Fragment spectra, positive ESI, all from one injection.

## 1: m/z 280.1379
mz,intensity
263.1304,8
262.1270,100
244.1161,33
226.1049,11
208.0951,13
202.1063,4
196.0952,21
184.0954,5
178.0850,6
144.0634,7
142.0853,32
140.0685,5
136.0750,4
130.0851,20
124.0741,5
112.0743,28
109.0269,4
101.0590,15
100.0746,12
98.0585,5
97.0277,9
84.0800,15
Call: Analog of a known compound (CC(CO)NC(C=O)C(O)C(O)C(O)CO); mass difference +42.0106, +C2H2O. Likely C11H21NO7, observed as [M+H]+. The formula is firmer than the structure. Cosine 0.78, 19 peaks. Retention 16 s.

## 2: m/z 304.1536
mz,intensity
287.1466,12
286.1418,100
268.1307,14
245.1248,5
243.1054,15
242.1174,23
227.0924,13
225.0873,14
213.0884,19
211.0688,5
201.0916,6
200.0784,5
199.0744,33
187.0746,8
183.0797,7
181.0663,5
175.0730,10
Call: Main product ions: 286.1418 C17H20NO3+, 268.1307 C17H18NO2+, 213.0884 C14H13O2+, 199.0744 C13H11O2+, 187.0746 C12H11O2+, 175.0730 C11H11O2+. Likely formula C17H21NO4 ([M+H]+, ion C17H22NO4+). Class: Phenanthrenes and derivatives. Confidence 0.99. Retention 52 s.
Structure candidates for C17H21NO4 [M+H]+, most likely first: nor-6-Oxycodol, COc1ccc2c3c1OC1C(O)CCC4(O)C(C2)NCCC314, p=0.38; Hydromorphinol, CN1CCC23c4c5ccc(O)c4OC2C(O)CCC3(O)C1C5, p=0.11; COc1ccc2c(c1O)C13CCNC(C2)C1(O)CCC(=O)C3, p=0.07; something else, p=0.44

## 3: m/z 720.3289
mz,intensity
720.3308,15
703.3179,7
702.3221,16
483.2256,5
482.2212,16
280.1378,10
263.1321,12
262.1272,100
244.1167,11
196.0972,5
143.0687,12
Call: Fragments: 262.1272 C12H16N5O2+, 143.0687 C7H11O3+. C40H43FN7O5+ fits the precursor and fragments; [M+H]+ of C40H42FN7O5. Structure not assigned. Retention 29 s.

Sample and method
Sample origin: Homo sapiens
Mass spectrometer: impact
Treatment: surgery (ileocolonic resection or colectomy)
Clinical group: ulcerative colitis
Material: feces
Project: SEED Grants - IBD Fecal
MassIVE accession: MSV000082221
